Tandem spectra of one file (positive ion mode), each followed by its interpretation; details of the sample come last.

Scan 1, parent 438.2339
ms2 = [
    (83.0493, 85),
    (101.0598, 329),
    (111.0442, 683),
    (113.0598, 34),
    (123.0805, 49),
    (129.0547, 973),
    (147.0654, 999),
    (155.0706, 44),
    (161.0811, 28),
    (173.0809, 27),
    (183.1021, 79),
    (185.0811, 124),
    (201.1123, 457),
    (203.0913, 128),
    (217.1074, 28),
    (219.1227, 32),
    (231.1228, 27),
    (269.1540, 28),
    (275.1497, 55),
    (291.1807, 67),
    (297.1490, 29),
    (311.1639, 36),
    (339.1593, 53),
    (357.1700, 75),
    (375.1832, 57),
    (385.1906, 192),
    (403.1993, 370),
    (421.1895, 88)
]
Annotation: Likely formula C19H32O10 ([M+NH4]+, ion C19H36NO10+). (p = 1.00). It comes off at 6.3 min.
Peaks:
- m/z 83.0493 C5H7O+
- m/z 101.0598 C5H9O2+
- m/z 111.0442 C6H7O2+
- m/z 123.0805 C8H11O+
- m/z 155.0706 C8H11O3+
- m/z 183.1021 C10H15O3+
- m/z 185.0811 C9H13O4+
- m/z 201.1123 C10H17O4+
- m/z 203.0913 C9H15O5+
- m/z 275.1497 C13H23O6+
- m/z 291.1807 C14H27O6+

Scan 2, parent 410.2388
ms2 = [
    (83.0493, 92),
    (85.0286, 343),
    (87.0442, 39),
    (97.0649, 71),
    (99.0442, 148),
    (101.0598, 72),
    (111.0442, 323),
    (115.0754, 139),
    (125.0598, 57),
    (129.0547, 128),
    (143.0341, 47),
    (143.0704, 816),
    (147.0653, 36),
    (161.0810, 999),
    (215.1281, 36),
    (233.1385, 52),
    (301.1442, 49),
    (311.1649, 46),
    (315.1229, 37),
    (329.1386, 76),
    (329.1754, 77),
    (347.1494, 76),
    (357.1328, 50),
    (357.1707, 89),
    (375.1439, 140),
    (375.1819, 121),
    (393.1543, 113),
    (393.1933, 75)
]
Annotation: Likely formula C18H32O9 ([M+NH4]+, ion C18H36NO9+). (p = 0.99). It comes off at 6.3 min.
Peaks:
- m/z 83.0493 C5H7O+
- m/z 85.0286 C4H5O2+
- m/z 97.0649 C6H9O+
- m/z 99.0442 C5H7O2+
- m/z 101.0598 C5H9O2+
- m/z 111.0442 C6H7O2+
- m/z 115.0754 C6H11O2+
- m/z 125.0598 C7H9O2+
- m/z 143.0341 C6H7O4+
- m/z 143.0704 C7H11O3+
- m/z 161.0810 C7H13O4+
- m/z 233.1385 C11H21O5+

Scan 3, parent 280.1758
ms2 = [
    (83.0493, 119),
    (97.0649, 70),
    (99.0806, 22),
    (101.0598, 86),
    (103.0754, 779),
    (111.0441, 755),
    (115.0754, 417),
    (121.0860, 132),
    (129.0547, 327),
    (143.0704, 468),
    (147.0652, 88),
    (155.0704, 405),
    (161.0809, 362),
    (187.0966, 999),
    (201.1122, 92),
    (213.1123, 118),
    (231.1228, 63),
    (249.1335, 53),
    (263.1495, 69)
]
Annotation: Likely formula C12H22O6 ([M+NH4]+, ion C12H26NO6+). (p = 1.00). It comes off at 6.3 min.
Peaks:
- m/z 83.0493 C5H7O+
- m/z 97.0649 C6H9O+
- m/z 101.0598 C5H9O2+
- m/z 103.0754 C5H11O2+
- m/z 111.0441 C6H7O2+
- m/z 115.0754 C6H11O2+
- m/z 121.0860 C5H13O3+
- m/z 143.0704 C7H11O3+
- m/z 161.0809 C7H13O4+
- m/z 187.0966 C9H15O4+ (C3H11NO2 lost)
- m/z 201.1122 C10H17O4+ (C2H9NO2 lost)
- m/z 213.1123 C11H17O4+ (CH9NO2 lost)
- m/z 231.1228 C11H19O5+ (CH7NO lost)
- m/z 249.1335 C11H21O6+ (CH5N lost)
- m/z 263.1495 C12H23O6+ (NH3 lost)

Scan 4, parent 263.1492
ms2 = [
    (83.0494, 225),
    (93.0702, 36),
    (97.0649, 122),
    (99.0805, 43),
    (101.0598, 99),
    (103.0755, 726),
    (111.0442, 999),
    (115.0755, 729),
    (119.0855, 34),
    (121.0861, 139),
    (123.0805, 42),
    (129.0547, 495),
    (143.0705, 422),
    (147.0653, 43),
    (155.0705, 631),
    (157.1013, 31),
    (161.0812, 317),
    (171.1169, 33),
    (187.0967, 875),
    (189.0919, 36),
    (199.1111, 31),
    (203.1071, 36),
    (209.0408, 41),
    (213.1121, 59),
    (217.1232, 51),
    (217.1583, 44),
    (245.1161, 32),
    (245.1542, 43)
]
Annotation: Likely formula C12H22O6 ([M+H]+, ion C12H23O6+). (p = 0.98). It comes off at 6.3 min.
Peaks:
- m/z 83.0494 C5H7O+
- m/z 97.0649 C6H9O+
- m/z 99.0805 C6H11O+
- m/z 101.0598 C5H9O2+
- m/z 103.0755 C5H11O2+
- m/z 111.0442 C6H7O2+
- m/z 115.0755 C6H11O2+
- m/z 121.0861 C5H13O3+
- m/z 123.0805 C8H11O+
- m/z 143.0705 C7H11O3+
- m/z 161.0812 C7H13O4+
- m/z 187.0967 C9H15O4+ (C3H8O2 lost)
- m/z 213.1121 C11H17O4+ (CH6O2 lost)
Candidates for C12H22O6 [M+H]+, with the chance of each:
- COCCOCCOC(=O)CCCCCC(=O)O (in silico): 21%
- bis(2-methoxyethyl) hexanedioate, COCCOC(=O)CCCCC(=O)OCCOC: 3%
- not listed: 76%

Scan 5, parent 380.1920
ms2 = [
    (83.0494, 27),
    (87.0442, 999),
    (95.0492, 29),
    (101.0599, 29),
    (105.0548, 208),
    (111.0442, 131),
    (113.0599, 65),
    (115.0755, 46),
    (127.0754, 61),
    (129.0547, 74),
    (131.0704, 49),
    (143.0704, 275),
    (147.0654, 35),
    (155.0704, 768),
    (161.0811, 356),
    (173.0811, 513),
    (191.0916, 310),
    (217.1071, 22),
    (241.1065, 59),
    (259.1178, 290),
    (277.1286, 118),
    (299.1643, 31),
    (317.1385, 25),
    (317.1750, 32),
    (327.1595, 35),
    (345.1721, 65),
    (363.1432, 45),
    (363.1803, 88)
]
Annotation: Likely formula C16H26O9 ([M+NH4]+, ion C16H30NO9+). Likely class: Carboxylic acids and derivatives. (p = 0.98). It comes off at 6.3 min.
Peaks:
- m/z 87.0442 C4H7O2+
- m/z 105.0548 C4H9O3+
- m/z 111.0442 C6H7O2+
- m/z 113.0599 C6H9O2+
- m/z 115.0755 C6H11O2+
- m/z 127.0754 C7H11O2+
- m/z 131.0704 C6H11O3+
- m/z 143.0704 C7H11O3+
- m/z 155.0704 C8H11O3+
- m/z 161.0811 C7H13O4+
- m/z 173.0811 C8H13O4+
- m/z 191.0916 C8H15O5+
- m/z 259.1178 C12H19O6+
- m/z 277.1286 C12H21O7+
Candidates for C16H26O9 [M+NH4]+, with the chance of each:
- CC(O)CC(=O)OC(C)CC(=O)OC(C)CC(=O)OC(C)CC(=O)O: 33%
- not listed: 67%

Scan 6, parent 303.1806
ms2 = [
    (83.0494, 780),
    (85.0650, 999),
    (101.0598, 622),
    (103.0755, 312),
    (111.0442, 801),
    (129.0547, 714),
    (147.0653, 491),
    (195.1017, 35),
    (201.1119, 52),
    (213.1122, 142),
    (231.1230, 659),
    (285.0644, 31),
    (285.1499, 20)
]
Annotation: Likely formula C15H26O6 ([M+H]+, ion C15H27O6+). (p = 0.90). It comes off at 6.3 min.
Peaks:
- m/z 83.0494 C5H7O+
- m/z 85.0650 C5H9O+
- m/z 101.0598 C5H9O2+
- m/z 103.0755 C5H11O2+
- m/z 111.0442 C6H7O2+
- m/z 201.1119 C10H17O4+
- m/z 213.1122 C11H17O4+ (C4H10O2 lost)
- m/z 231.1230 C11H19O5+ (C4H8O lost)

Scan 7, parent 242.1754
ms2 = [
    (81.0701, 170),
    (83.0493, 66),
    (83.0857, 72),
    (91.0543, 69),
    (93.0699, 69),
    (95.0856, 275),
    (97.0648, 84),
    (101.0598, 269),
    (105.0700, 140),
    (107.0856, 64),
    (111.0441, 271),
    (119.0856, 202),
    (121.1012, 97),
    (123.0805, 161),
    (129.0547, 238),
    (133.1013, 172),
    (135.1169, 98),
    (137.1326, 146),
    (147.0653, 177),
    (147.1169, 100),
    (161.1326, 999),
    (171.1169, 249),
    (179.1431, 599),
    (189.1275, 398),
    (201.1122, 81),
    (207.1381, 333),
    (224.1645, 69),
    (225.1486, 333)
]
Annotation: Ion formula C13H24NO3+; adduct and structure open. (p = 0.99). It comes off at 6.5 min.
Peaks:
- m/z 81.0701 C6H9+
- m/z 83.0493 C5H7O+
- m/z 83.0857 C6H11+
- m/z 91.0543 C7H7+
- m/z 93.0699 C7H9+
- m/z 95.0856 C7H11+
- m/z 97.0648 C6H9O+
- m/z 101.0598 C5H9O2+
- m/z 105.0700 C8H9+
- m/z 107.0856 C8H11+
- m/z 111.0441 C6H7O2+
- m/z 119.0856 C9H11+
- m/z 121.1012 C9H13+
- m/z 123.0805 C8H11O+
- m/z 133.1013 C10H13+
- m/z 135.1169 C10H15+
- m/z 137.1326 C10H17+
- m/z 147.1169 C11H15+ (C2H9NO3 lost)
- m/z 161.1326 C12H17+ (CH7NO3 lost)
- m/z 171.1169 C13H15+ (H9NO3 lost)
- m/z 179.1431 C12H19O+ (CH5NO2 lost)
- m/z 189.1275 C13H17O+ (2 H2O + NH3 lost)
- m/z 207.1381 C13H19O2+ (H2O + NH3 lost)
- m/z 224.1645 C13H22NO2+ (H2O lost)
- m/z 225.1486 C13H21O3+ (NH3 lost)

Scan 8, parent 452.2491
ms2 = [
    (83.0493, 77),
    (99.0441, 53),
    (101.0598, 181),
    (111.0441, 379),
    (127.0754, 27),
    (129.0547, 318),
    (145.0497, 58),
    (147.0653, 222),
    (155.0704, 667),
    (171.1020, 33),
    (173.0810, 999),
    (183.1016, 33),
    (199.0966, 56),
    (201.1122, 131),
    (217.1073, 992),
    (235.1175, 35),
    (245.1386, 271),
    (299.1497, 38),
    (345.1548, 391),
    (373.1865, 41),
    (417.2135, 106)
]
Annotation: Likely formula C20H34O10 ([M+NH4]+, ion C20H38NO10+). Likely class: Carboxylic acids and derivatives. (p = 0.99). It comes off at 6.5 min.
Peaks:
- m/z 83.0493 C5H7O+
- m/z 99.0441 C5H7O2+
- m/z 101.0598 C5H9O2+
- m/z 111.0441 C6H7O2+
- m/z 145.0497 C6H9O4+
- m/z 155.0704 C8H11O3+
- m/z 173.0810 C8H13O4+
- m/z 199.0966 C10H15O4+
- m/z 201.1122 C10H17O4+
- m/z 217.1073 C10H17O5+
- m/z 245.1386 C12H21O5+
- m/z 373.1865 C18H29O8+ (C2H9NO2 lost)
- m/z 417.2135 C20H33O9+ (H2O + NH3 lost)

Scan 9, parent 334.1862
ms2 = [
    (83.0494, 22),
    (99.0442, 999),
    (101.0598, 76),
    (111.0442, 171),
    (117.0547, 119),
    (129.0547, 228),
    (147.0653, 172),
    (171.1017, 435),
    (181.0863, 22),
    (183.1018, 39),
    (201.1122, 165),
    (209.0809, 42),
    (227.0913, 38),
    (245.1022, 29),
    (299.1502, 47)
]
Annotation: Likely formula C15H24O7 ([M+NH4]+, ion C15H28NO7+). (p = 1.00). It comes off at 6.5 min.
Peaks:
- m/z 99.0442 C5H7O2+
- m/z 101.0598 C5H9O2+
- m/z 111.0442 C6H7O2+
- m/z 117.0547 C5H9O3+
- m/z 171.1017 C9H15O3+
- m/z 201.1122 C10H17O4+
- m/z 299.1502 C15H23O6+ (H2O + NH3 lost)

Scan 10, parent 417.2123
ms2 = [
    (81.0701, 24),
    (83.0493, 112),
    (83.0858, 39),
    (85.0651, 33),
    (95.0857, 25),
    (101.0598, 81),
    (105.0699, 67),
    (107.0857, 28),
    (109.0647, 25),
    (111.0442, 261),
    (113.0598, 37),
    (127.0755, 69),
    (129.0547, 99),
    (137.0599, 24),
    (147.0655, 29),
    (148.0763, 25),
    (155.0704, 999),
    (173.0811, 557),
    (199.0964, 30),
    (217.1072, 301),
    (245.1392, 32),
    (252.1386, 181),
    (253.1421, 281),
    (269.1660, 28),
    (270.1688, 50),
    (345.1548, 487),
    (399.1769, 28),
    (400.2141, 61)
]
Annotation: Ion formula C20H33O9+; adduct and structure open. (p = 0.90). It comes off at 6.6 min.
Peaks:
- m/z 83.0493 C5H7O+
- m/z 101.0598 C5H9O2+
- m/z 105.0699 C8H9+
- m/z 111.0442 C6H7O2+
- m/z 127.0755 C7H11O2+
- m/z 155.0704 C8H11O3+
- m/z 173.0811 C8H13O4+
- m/z 217.1072 C10H17O5+
- m/z 345.1548 C16H25O8+ (C4H8O lost)
Candidates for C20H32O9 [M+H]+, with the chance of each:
- O=C1CCCCC(=O)OCCOCCOC(=O)CCCCC(=O)OCCCCO1 (in silico): 12%
- CC1CCOC(=O)CCCCC(=O)OCCOCCOC(=O)CCCCC(=O)O1 (in silico): 3%
- not listed: 85%

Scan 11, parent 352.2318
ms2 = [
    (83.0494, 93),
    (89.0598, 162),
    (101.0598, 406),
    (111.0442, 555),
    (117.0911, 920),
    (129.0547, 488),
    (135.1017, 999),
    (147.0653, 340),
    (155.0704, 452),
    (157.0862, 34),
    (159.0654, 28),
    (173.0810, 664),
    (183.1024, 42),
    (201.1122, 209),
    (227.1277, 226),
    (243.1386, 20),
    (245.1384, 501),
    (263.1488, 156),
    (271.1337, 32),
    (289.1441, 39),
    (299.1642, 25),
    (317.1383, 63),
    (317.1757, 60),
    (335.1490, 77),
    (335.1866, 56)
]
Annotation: Likely formula C16H30O7 ([M+NH4]+, ion C16H34NO7+). Likely class: Fatty Acyls. (p = 0.99). It comes off at 6.7 min.
Peaks:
- m/z 83.0494 C5H7O+
- m/z 89.0598 C4H9O2+
- m/z 101.0598 C5H9O2+
- m/z 111.0442 C6H7O2+
- m/z 117.0911 C6H13O2+
- m/z 135.1017 C6H15O3+
- m/z 155.0704 C8H11O3+
- m/z 173.0810 C8H13O4+
- m/z 183.1024 C10H15O3+
- m/z 263.1488 C12H23O6+ (C4H11NO lost)

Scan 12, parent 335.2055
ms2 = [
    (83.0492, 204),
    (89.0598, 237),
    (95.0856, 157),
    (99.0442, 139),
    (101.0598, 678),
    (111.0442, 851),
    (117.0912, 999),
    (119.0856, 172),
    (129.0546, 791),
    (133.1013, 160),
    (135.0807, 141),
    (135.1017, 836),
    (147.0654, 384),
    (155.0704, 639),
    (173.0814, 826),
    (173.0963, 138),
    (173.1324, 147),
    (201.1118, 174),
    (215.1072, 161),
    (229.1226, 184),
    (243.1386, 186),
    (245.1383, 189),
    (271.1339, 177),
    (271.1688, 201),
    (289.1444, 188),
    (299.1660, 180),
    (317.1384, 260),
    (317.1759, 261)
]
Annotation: Likely formula C16H30O7 ([M+H]+, ion C16H31O7+). (p = 0.96). It comes off at 6.7 min.
Peaks:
- m/z 83.0492 C5H7O+
- m/z 89.0598 C4H9O2+
- m/z 95.0856 C7H11+
- m/z 99.0442 C5H7O2+
- m/z 101.0598 C5H9O2+
- m/z 111.0442 C6H7O2+
- m/z 117.0912 C6H13O2+
- m/z 119.0856 C9H11+
- m/z 133.1013 C10H13+
- m/z 135.0807 C9H11O+
- m/z 135.1017 C6H15O3+
- m/z 155.0704 C8H11O3+
- m/z 173.0814 C8H13O4+
- m/z 173.0963 C12H13O+
- m/z 173.1324 C13H17+
- m/z 201.1118 C10H17O4+
- m/z 245.1383 C12H21O5+ (C4H10O2 lost)

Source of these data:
Source given for the study: environmental samples
MS platform: Q Exactive
Study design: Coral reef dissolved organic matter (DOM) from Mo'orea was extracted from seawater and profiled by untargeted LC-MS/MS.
Setting: coral reef, Mo'orea
Material: seawater DOM (PPL extract)
Method: Q Exactive LC-MS/MS, PPL extract
Study: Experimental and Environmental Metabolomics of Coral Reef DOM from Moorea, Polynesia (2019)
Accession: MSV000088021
